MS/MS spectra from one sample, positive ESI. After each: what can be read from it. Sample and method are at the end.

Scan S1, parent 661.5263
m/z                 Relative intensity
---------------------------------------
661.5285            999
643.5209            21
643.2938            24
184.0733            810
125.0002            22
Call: Fragments are those of a sphingomyelin. Mass fits SM 31:1;O2, C36H73N2O6P, as [M+H]+. RT = 4.7 min.
Assigned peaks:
- 184.0733 C5H15NO4P+
- 661.5285 C36H74N2O6P+ precursor

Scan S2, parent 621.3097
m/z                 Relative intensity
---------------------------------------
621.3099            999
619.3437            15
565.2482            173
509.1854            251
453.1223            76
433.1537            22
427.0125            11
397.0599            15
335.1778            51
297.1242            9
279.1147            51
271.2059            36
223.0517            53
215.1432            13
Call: C33H51O7P2+; most likely C33H50O7P2 as [M+H]+. No structure assigned. Class: Benzene and substituted derivatives. Estimated probability 0.94. RT = 4.9 min.
Assigned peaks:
- 215.1432 C15H19O+
- 223.0517 C11H12O3P+
- 271.2059 C19H27O+
- 279.1147 C15H20O3P+
- 335.1778 C19H28O3P+
- 397.0599 C17H19O7P2+
- 433.1537 C19H31O7P2+
- 453.1223 C21H27O7P2+
- 509.1854 C25H35O7P2+
- 565.2482 C29H43O7P2+ (loss of C4H8)
- 621.3099 C33H51O7P2+ precursor
Structure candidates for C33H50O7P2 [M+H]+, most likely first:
- 30% CC(C)(C)c1ccc(OP2OCC3(CO2)COP(=O)(Oc2ccc(C(C)(C)C)cc2C(C)(C)C)OC3)c(C(C)(C)C)c1
- 4% CC(C)(C)c1ccc(OP2(=O)OCC3(CO2)COP(=O)(c2ccc(C(C)(C)C)cc2C(C)(C)C)OC3)c(C(C)(C)C)c1 (in silico)
- 66% not listed

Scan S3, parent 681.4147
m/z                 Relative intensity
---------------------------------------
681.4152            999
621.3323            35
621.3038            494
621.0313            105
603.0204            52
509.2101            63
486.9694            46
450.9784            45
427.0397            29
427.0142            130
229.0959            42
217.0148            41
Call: Not annotated. RT = 4.6 min

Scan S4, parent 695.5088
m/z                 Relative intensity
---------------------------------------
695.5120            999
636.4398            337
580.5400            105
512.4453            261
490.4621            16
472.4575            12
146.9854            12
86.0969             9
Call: [M+Na]+ of SM 32:2;O2, C37H73N2O6P. Estimated probability 0.96. RT = 4.5 min.
Assigned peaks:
- 636.4398 C34H64NNaO6P+ (loss of C3H9N)
- 695.5120 C37H73N2NaO6P+ precursor

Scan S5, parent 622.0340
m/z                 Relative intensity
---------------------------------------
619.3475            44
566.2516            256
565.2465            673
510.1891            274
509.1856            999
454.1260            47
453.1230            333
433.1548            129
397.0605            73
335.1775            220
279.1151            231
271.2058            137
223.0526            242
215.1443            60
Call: No confident match or formula. RT = 4.8 min

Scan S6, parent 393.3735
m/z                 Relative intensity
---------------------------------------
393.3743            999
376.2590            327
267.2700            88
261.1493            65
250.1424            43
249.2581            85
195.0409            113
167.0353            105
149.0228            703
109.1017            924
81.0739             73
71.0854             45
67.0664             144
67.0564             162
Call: Unknown. RT = 4.6 min

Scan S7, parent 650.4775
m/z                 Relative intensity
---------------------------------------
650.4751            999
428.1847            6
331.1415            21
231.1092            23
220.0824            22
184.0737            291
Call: Lipid: PC 26:0 (C34H68NO8P, [M+H]+). RT = 4.5 min.
Assigned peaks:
- 184.0737 C5H15NO4P+
- 650.4751 C34H69NO8P+ precursor

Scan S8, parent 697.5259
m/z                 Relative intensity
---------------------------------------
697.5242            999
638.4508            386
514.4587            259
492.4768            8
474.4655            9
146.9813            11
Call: [M+Na]+ of SM 32:1;O2, C37H75N2O6P. Estimated probability 0.96. RT = 5.1 min.
Assigned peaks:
- 514.4587 C32H61NNaO2+
- 638.4508 C34H66NNaO6P+ (loss of C3H9N)
- 697.5242 C37H75N2NaO6P+ precursor

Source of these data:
Source: Homo sapiens
Run details: method: QTOF positive mode; material: plasma
Study: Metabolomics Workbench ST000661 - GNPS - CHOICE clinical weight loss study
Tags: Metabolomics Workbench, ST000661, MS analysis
